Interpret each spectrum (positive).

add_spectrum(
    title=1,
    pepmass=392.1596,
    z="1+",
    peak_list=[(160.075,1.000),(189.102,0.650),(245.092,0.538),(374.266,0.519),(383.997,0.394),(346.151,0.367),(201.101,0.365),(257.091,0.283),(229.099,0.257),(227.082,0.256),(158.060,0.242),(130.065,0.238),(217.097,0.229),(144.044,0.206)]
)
Ion C22H22N3O4+, likely [M+H]+ of C22H21N3O4; structure open. RT 6.0 min.
Chance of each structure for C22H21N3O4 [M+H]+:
  N#CCCOc1ccc(C2OC(c3c[nH]c4ccccc34)C(=O)NC2CO)cc1, p=22%
  N#CCCOc1ccc(C(O)C2COC(c3c[nH]c4ccccc34)C(=O)N2)cc1, p=13%
  other, p=65%
Peak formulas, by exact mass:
  257.091 C14H13N2O3+
  245.092 C13H13N2O3+
  217.097 C12H13N2O2+
  201.101 C12H13N2O+
  189.102 C11H13N2O+
  160.075 C10H10NO+
  158.060 C10H8NO+
  144.044 C9H6NO+
  130.065 C9H8N+

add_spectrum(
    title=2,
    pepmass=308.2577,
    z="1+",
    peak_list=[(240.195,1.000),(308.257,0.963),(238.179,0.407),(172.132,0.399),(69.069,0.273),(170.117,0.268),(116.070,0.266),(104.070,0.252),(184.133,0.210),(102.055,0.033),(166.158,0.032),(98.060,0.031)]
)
The ion is C19H34NO2+. RT 6.1 min.
Peak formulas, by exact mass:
  308.257 C19H34NO2+ (precursor)
  240.195 C14H26NO2+ loss of C5H8
  238.179 C14H24NO2+ loss of C5H10
  184.133 C10H18NO2+
  172.132 C9H18NO2+
  170.117 C9H16NO2+
  116.070 C5H10NO2+
  104.070 C4H10NO2+
  69.069 C5H9+

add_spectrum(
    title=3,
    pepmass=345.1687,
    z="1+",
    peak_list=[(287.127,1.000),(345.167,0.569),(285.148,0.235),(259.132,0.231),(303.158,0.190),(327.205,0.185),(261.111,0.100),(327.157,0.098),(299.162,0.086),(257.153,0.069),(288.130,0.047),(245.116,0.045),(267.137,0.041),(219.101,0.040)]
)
The ion is C20H25O5+. RT 6.3 min.
Peak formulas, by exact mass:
  345.167 C20H25O5+ (precursor)
  327.157 C20H23O4+ loss of H2O
  303.158 C18H23O4+ loss of C2H2O
  299.162 C19H23O3+ loss of CH2O2
  287.127 C17H19O4+ loss of C3H6O
  285.148 C18H21O3+ loss of C2H4O2
  267.137 C18H19O2+ loss of C2H6O3
  261.111 C15H17O4+ loss of C5H8O
  259.132 C16H19O3+ loss of C4H6O2
  257.153 C17H21O2+ loss of C3H4O3
  245.116 C15H17O3+

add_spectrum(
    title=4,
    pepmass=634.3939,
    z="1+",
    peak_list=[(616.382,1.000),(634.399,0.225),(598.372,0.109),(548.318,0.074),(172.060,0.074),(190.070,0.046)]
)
Ion C35H56NO9+, likely [M+H]+ of C35H55NO9; structure open. RT 6.4 min.
Peak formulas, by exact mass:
  634.399 C35H56NO9+ (precursor)
  616.382 C35H54NO8+ loss of H2O
  598.372 C35H52NO7+ loss of 2 H2O
  548.318 C30H46NO8+ loss of C5H10O
  190.070 C7H12NO5+
  172.060 C7H10NO4+

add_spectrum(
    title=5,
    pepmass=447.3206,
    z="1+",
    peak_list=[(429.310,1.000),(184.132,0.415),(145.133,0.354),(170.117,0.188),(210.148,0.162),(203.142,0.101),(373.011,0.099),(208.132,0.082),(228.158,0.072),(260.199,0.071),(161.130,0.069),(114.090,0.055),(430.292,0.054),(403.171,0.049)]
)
The ion is C26H43N2O4+. RT 6.5 min.
Chance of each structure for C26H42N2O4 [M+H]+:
  CC(C=CC1CC2(CO2)CC(CN)O1)=CCC1OC(C)C(NC(=O)C=CC(C)C)CC1C, p=23%
  CC1=NC2CCCCCCCC(=O)OC3CCC(CCCCCC(=O)OC1CC2)N=C3C (in silico), p=3%
  other, p=74%
Peak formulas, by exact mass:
  429.310 C26H41N2O3+ loss of H2O
  260.199 C17H26NO+
  228.158 C12H22NO3+
  210.148 C12H20NO2+
  208.132 C12H18NO2+
  203.142 C14H19O+
  184.132 C10H18NO2+
  170.117 C9H16NO2+
  145.133 C7H17N2O+
  114.090 C6H12NO+

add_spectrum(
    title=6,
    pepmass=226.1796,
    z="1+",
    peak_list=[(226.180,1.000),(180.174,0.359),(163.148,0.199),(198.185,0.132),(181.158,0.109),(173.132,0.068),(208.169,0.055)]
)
The ion is C13H24NO2+. RT 6.6 min.
Peak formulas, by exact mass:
  226.180 C13H24NO2+ (precursor)
  208.169 C13H22NO+ loss of H2O
  198.185 C12H24NO+ loss of CO
  181.158 C12H21O+ loss of CH3NO
  180.174 C12H22N+ loss of CH2O2
  173.132 C13H17+ loss of 2 H2O + NH3
  163.148 C12H19+ loss of CH5NO2

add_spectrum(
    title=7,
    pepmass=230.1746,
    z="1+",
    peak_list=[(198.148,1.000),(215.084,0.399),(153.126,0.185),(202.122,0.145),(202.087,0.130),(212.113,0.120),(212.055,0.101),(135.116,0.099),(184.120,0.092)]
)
The ion is C12H24NO3+. RT 6.7 min.
Peak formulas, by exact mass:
  198.148 C11H20NO2+ loss of CH4O
  153.126 C10H17O+ loss of C2H7NO2
  135.116 C10H15+ loss of C2H9NO3

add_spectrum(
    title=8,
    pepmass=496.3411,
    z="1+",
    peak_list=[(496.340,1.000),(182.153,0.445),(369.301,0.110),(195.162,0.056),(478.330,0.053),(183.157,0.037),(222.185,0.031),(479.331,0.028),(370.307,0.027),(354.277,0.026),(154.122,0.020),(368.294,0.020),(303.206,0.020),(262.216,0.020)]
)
The ion is best explained as C31H46NO4+. RT 6.7 min.
Peak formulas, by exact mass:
  496.340 C31H46NO4+ (precursor)
  478.330 C31H44NO3+ loss of H2O
  369.301 C25H39NO+•
  368.294 C25H38NO+
  354.277 C24H36NO+
  262.216 C17H28NO+
  222.185 C14H24NO+
  182.153 C11H20NO+
  154.122 C9H16NO+

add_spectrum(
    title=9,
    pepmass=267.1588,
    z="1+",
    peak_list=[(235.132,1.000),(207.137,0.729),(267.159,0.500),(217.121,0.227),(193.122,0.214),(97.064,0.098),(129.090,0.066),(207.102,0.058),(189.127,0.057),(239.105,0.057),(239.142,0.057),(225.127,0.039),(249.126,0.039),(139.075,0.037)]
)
The ion is C15H23O4+. RT 7.0 min.
Peak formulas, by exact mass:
  267.159 C15H23O4+ (precursor)
  235.132 C14H19O3+ loss of CH4O
  217.121 C14H17O2+ loss of CH6O2
  207.137 C13H19O2+ loss of C2H4O2
  193.122 C12H17O2+ loss of C3H6O2
  189.127 C13H17O+ loss of C2H6O3
  129.090 C7H13O2+
  97.064 C6H9O+

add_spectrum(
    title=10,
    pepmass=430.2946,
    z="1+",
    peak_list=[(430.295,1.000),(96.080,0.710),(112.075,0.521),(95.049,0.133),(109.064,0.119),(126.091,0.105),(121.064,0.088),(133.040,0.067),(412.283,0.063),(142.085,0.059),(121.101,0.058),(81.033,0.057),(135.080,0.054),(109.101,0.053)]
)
The ion is C26H40NO4+. RT 7.1 min.
Peak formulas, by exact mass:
  430.295 C26H40NO4+ (precursor)
  412.283 C26H38NO3+ loss of H2O
  142.085 C7H12NO2+
  135.080 C9H11O+
  126.091 C7H12NO+
  121.101 C9H13+
  121.064 C8H9O+
  112.075 C6H10NO+
  109.101 C8H13+
  109.064 C7H9O+
  96.080 C6H10N+
  95.049 C6H7O+
  81.033 C5H5O+

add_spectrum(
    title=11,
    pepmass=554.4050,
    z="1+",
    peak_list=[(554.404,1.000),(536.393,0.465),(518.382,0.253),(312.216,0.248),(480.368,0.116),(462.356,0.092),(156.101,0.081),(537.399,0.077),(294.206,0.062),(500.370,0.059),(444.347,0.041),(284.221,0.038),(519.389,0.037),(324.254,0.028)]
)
Ion C31H56NO7+, likely [M+H]+ of C31H55NO7; structure open. RT 7.4 min.
Peak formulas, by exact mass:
  554.404 C31H56NO7+ (precursor)
  536.393 C31H54NO6+ loss of H2O
  518.382 C31H52NO5+ loss of 2 H2O
  500.370 C31H50NO4+ loss of 3 H2O
  480.368 C28H50NO5+ loss of C3H6O2
  462.356 C28H48NO4+ loss of C3H8O3
  312.216 C17H30NO4+
  294.206 C17H28NO3+
  284.221 C16H30NO3+
  156.101 C8H14NO2+

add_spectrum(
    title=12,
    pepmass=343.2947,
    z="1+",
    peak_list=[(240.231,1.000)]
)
The ion is C19H39N2O3+. Likely class: Carboxylic acids and derivatives. RT 7.6 min.
Peak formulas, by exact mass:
  240.231 C15H30NO+

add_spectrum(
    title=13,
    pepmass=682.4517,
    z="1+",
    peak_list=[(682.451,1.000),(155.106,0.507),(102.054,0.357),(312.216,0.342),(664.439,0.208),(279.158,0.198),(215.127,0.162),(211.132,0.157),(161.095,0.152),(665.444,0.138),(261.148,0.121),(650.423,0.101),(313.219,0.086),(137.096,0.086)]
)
Best ion formula, uncertain: C37H64NO10+. RT 7.6 min.
Peak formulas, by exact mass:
  682.451 C37H64NO10+ (precursor)
  664.439 C37H62NO9+ loss of H2O
  650.423 C36H60NO9+ loss of CH4O
  312.216 C17H30NO4+
  279.158 C16H23O4+
  261.148 C16H21O3+
  215.127 C11H19O4+
  211.132 C12H19O3+
  161.095 C11H13O+
  155.106 C9H15O2+
  137.096 C9H13O+
  102.054 C4H8NO2+

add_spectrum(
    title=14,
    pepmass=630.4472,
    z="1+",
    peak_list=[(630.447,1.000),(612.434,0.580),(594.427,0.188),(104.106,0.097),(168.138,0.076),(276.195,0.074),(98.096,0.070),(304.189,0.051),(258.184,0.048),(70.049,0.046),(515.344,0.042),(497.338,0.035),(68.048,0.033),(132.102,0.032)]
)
The ion is C36H60N3O6+. RT 7.6 min.
Peak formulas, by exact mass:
  630.447 C36H60N3O6+ (precursor)
  612.434 C36H58N3O5+ loss of H2O
  515.344 C30H47N2O5+
  497.338 C35H45O2+
  304.189 C18H26NO3+
  276.195 C17H26NO2+
  258.184 C17H24NO+
  168.138 C10H18NO+
  132.102 C6H14NO2+
  104.106 C5H14NO+
  98.096 C6H12N+

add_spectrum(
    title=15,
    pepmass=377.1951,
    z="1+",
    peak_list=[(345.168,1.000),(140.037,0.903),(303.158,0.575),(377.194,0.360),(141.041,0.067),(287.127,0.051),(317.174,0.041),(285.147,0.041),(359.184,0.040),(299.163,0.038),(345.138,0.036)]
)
Ion C21H29O6+, likely [M+H]+ of C21H28O6; structure open. RT 7.6 min.
Peak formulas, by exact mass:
  377.194 C21H29O6+ (precursor)
  345.168 C20H25O5+ loss of CH4O
  303.158 C18H23O4+ loss of C3H6O2
  287.127 C17H19O4+ loss of C4H10O2
  285.147 C18H21O3+ loss of C3H8O3

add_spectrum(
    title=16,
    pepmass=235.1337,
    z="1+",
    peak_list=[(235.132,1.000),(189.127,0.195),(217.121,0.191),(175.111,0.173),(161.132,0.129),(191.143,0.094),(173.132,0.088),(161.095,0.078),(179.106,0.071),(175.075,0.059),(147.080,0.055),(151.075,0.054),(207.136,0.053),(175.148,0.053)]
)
The ion is C14H19O3+. RT 7.8 min.
Peak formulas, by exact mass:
  235.132 C14H19O3+ (precursor)
  217.121 C14H17O2+ loss of H2O
  191.143 C13H19O+ loss of CO2
  189.127 C13H17O+ loss of CH2O2
  179.106 C11H15O2+ loss of C3H4O
  175.111 C12H15O+ loss of C2H4O2
  175.075 C11H11O2+ loss of C3H8O
  173.132 C13H17+ loss of CH2O3
  161.132 C12H17+ loss of C2H2O3
  161.095 C11H13O+ loss of C3H6O2
  151.075 C9H11O2+ loss of C5H8O
  147.080 C10H11O+ loss of C4H8O2

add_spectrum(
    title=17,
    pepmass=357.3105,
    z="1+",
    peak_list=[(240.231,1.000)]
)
The ion is C20H41N2O3+. RT 7.8 min.
Chance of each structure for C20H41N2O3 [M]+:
  CCCCCCCCCCCC(=O)NCCC[N+](C)(C)CC(=O)OC, p=11%
  other, p=89%
Peak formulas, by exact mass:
  240.231 C15H30NO+

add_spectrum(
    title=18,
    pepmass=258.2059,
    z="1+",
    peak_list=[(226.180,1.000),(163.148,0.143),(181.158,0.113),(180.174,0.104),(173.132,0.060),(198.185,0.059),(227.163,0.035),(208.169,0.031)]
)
Ion C14H28NO3+, likely [M+H]+ of C14H27NO3; structure open. Likely class: Fatty Acyls. RT 8.1 min.
Chance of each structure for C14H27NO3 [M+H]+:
  COC(=O)CCCCCCCCCCCC(N)=O (in silico), p=8%
  14-amino-14-oxotetradecanoic acid, NC(=O)CCCCCCCCCCCCC(=O)O (in silico), p=3%
  other, p=89%
Peak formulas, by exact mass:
  226.180 C13H24NO2+ loss of CH4O
  198.185 C12H24NO+ loss of C2H4O2
  181.158 C12H21O+ loss of C2H7NO2
  180.174 C12H22N+ loss of C2H6O3
  173.132 C13H17+ loss of CH11NO3
  163.148 C12H19+ loss of C2H9NO3

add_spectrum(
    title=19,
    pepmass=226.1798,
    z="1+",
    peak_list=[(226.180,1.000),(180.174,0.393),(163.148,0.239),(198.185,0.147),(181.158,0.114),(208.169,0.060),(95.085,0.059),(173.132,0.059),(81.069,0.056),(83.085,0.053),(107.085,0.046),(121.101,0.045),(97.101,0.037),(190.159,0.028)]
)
The ion is C13H24NO2+. RT 8.1 min.
Peak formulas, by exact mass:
  226.180 C13H24NO2+ (precursor)
  208.169 C13H22NO+ loss of H2O
  198.185 C12H24NO+ loss of CO
  190.159 C13H20N+ loss of 2 H2O
  181.158 C12H21O+ loss of CH3NO
  180.174 C12H22N+ loss of CH2O2
  173.132 C13H17+ loss of 2 H2O + NH3
  163.148 C12H19+ loss of CH5NO2
  121.101 C9H13+
  107.085 C8H11+
  97.101 C7H13+
  95.085 C7H11+
  83.085 C6H11+
  81.069 C6H9+

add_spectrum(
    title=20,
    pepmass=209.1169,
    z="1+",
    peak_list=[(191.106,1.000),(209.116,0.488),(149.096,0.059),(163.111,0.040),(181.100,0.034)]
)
Ion C12H17O3+, likely [M+H]+ of C12H16O3; structure open. RT 8.6 min.
Peak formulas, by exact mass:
  209.116 C12H17O3+ (precursor)
  191.106 C12H15O2+ loss of H2O
  163.111 C11H15O+ loss of CH2O2
  149.096 C10H13O+ loss of C2H4O2

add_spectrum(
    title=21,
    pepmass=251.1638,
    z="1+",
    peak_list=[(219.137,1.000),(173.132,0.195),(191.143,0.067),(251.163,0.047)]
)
Ion C15H23O3+, likely [M+H]+ of C15H22O3; structure open. RT 8.6 min.
Chance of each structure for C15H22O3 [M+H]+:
  C=C1C2CCC(C)(C)C1CCC(=O)C2C(=O)OC, p=6%
  3-(2-adamantyl)-2-(methoxymethyl)prop-2-enoic acid, COCC(=CC1C2CC3CC(C2)CC1C3)C(=O)O, p=4%
  other, p=90%
Peak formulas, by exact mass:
  251.163 C15H23O3+ (precursor)
  219.137 C14H19O2+ loss of CH4O
  191.143 C13H19O+ loss of C2H4O2
  173.132 C13H17+ loss of C2H6O3

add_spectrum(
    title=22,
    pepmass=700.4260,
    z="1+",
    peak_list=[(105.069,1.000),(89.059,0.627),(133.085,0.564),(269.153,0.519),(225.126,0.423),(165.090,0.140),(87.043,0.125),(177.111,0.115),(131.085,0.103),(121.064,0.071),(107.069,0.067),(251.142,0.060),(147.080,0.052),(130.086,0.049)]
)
Ion C36H62NO12+, likely [M+NH4]+ of C36H58O12; structure open. RT 8.7 min.
Peak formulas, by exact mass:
  269.153 C18H21O2+
  251.142 C18H19O+
  225.126 C16H17O+
  177.111 C8H17O4+
  165.090 C10H13O2+
  147.080 C10H11O+
  133.085 C6H13O3+
  131.085 C10H11+
  121.064 C8H9O+
  107.069 C4H11O3+
  105.069 C8H9+
  89.059 C4H9O2+
  87.043 C4H7O2+

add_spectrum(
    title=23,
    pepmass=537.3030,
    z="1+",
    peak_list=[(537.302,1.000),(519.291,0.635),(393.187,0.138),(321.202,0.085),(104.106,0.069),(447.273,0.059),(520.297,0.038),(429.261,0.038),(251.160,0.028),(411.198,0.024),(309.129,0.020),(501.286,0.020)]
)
Ion C27H46NaO9+, likely [M+Na]+ of C27H46O9; structure open. RT 8.7 min.
Peak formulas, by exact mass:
  537.302 C27H46NaO9+ (precursor)
  519.291 C27H44NaO8+ loss of H2O
  447.273 C26H39O6+ loss of CH7NaO3
  429.261 C26H37O5+
  393.187 C19H30NaO7+
  321.202 C17H30NaO4+
  251.160 C13H24NaO3+

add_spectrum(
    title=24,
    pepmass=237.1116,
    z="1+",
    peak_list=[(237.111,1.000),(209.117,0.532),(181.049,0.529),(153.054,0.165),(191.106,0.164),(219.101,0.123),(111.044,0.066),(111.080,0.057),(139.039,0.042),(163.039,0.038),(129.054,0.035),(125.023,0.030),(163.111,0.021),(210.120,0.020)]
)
The ion is C13H17O4+. RT 9.2 min.
Peak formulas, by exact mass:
  237.111 C13H17O4+ (precursor)
  219.101 C13H15O3+ loss of H2O
  209.117 C12H17O3+ loss of CO
  191.106 C12H15O2+ loss of CH2O2
  181.049 C9H9O4+ loss of C4H8
  163.039 C9H7O3+ loss of C4H10O
  153.054 C8H9O3+ loss of C5H8O
  139.039 C7H7O3+ loss of C6H10O
  129.054 C6H9O3+
  125.023 C6H5O3+
  111.080 C7H11O+
  111.044 C6H7O2+

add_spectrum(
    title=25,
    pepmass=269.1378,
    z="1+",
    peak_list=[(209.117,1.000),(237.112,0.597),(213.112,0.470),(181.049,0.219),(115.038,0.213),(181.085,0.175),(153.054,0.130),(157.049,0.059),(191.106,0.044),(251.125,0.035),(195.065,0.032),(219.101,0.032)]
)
The ion is C14H21O5+. RT 9.2 min.
Peak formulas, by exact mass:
  237.112 C13H17O4+ loss of CH4O
  213.112 C11H17O4+ loss of C3H4O
  209.117 C12H17O3+ loss of C2H4O2
  191.106 C12H15O2+ loss of C2H6O3
  181.085 C10H13O3+ loss of C4H8O2
  181.049 C9H9O4+ loss of C5H12O
  157.049 C7H9O4+
  153.054 C8H9O3+
  115.038 C5H7O3+

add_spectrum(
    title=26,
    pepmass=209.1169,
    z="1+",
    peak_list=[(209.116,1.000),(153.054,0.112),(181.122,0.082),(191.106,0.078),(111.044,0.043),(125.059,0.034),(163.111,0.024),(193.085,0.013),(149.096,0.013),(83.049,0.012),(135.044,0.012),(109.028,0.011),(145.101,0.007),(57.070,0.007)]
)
The ion is C12H17O3+. May be an in-source fragment of scan 24. RT 9.2 min.
Peak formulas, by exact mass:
  209.116 C12H17O3+ (precursor)
  193.085 C11H13O3+ loss of CH4
  191.106 C12H15O2+ loss of H2O
  181.122 C11H17O2+ loss of CO
  163.111 C11H15O+ loss of CH2O2
  153.054 C8H9O3+ loss of C4H8
  149.096 C10H13O+ loss of C2H4O2
  145.101 C11H13+ loss of CH2O2 + H2O
  135.044 C8H7O2+ loss of C4H10O
  125.059 C7H9O2+ loss of C5H8O
  111.044 C6H7O2+ loss of C6H10O
  109.028 C6H5O2+
  83.049 C5H7O+
  57.070 C4H9+

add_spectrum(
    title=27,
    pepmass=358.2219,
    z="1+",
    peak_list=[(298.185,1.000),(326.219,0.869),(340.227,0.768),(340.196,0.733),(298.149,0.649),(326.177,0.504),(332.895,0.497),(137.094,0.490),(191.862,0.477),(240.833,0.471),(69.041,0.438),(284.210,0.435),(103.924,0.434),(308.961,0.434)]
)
No annotation. RT 9.3 min.

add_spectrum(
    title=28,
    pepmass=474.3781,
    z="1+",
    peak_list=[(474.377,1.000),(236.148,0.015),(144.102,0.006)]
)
The ion is C26H52NO6+. Likely class: Carboxylic acids and derivatives. RT 9.3 min.
Peak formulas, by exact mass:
  474.377 C26H52NO6+ (precursor)
  236.148 C10H22NO5+
  144.102 C7H14NO2+

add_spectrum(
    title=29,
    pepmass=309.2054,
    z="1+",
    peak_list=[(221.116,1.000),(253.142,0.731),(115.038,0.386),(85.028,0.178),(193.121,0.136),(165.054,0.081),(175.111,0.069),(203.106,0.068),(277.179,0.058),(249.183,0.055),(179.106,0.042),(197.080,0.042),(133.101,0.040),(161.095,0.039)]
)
The ion is C18H29O4+. RT 9.5 min.
Peak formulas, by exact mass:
  277.179 C17H25O3+ loss of CH4O
  253.142 C14H21O4+ loss of C4H8
  249.183 C16H25O2+ loss of C2H4O2
  221.116 C13H17O3+ loss of C5H12O
  197.080 C10H13O4+
  193.121 C12H17O2+
  179.106 C11H15O2+
  175.111 C12H15O+
  165.054 C9H9O3+
  133.101 C10H13+
  115.038 C5H7O3+
  85.028 C4H5O2+

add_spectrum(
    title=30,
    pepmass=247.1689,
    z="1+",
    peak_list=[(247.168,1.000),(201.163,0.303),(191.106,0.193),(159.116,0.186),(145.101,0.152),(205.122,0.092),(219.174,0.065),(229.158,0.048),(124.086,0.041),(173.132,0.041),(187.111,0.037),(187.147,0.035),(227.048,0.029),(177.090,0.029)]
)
The ion is C16H23O2+. RT 9.5 min.
Peak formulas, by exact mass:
  247.168 C16H23O2+ (precursor)
  229.158 C16H21O+ loss of H2O
  219.174 C15H23O+ loss of CO
  205.122 C13H17O2+ loss of C3H6
  201.163 C15H21+ loss of CH2O2
  191.106 C12H15O2+ loss of C4H8
  187.147 C14H19+ loss of C2H4O2
  187.111 C13H15O+ loss of C3H8O
  177.090 C11H13O2+ loss of C5H10
  173.132 C13H17+ loss of C3H6O2
  159.116 C12H15+ loss of C4H8O2
  145.101 C11H13+

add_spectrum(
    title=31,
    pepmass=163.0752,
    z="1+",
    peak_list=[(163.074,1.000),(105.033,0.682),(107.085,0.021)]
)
Ion C10H11O2+, likely [M+H]+ of C10H10O2; structure open. RT 9.7 min.
Chance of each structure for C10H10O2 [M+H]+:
  3-methyl-2,4-benzodioxepine, CC1OC=c2ccccc2=CO1, p=28%
  Allyl benzoate, C=CCOC(=O)c1ccccc1, p=14%
  Benzoylacetone, CC(=O)CC(=O)c1ccccc1, p=9%
  other, p=49%
Peak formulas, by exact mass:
  163.074 C10H11O2+ (precursor)
  105.033 C7H5O+ loss of C3H6O

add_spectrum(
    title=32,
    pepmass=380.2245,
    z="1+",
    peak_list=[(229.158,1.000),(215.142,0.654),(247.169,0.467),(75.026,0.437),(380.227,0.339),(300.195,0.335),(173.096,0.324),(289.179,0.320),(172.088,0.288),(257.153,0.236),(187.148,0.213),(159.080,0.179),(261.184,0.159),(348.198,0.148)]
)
Best ion formula, uncertain: C21H34NO3S+. RT 9.8 min.
Peak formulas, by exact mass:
  380.227 C21H34NO3S+ (precursor)
  348.198 C20H30NO2S+ loss of CH4O
  300.195 C19H26NO2+ loss of C2H8OS
  289.179 C18H25O3+ loss of C3H9NS
  261.184 C17H25O2+
  257.153 C17H21O2+
  247.169 C16H23O2+
  229.158 C16H21O+
  215.142 C15H19O+
  187.148 C14H19+
  173.096 C12H13O+
  172.088 C12H12O+•
  159.080 C11H11O+
  75.026 C3H7S+

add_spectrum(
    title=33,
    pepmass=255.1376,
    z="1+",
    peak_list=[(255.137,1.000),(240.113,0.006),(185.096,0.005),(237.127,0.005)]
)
Ion C17H19O2+, likely [M+H]+ of C17H18O2; structure open. RT 9.8 min.
Chance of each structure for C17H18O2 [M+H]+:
  6-hydroxy-1,1,7-trimethyl-3,4-dihydrophenanthren-2-one, Cc1cc2ccc3c(c2cc1O)CCC(=O)C3(C)C, p=13%
  other, p=87%
Peak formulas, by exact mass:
  255.137 C17H19O2+ (precursor)
  240.113 C16H16O2+•
  237.127 C17H17O+ loss of H2O
  185.096 C13H13O+ loss of C4H6O

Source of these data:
Source given for the study: environmental samples
Acquired on: LTQ Orbitrap Elite
Method: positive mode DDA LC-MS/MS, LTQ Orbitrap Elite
Extract: PPL solid-phase extraction
Setting: coastal pier, diel sampling
Material: seawater dissolved organic matter
Project: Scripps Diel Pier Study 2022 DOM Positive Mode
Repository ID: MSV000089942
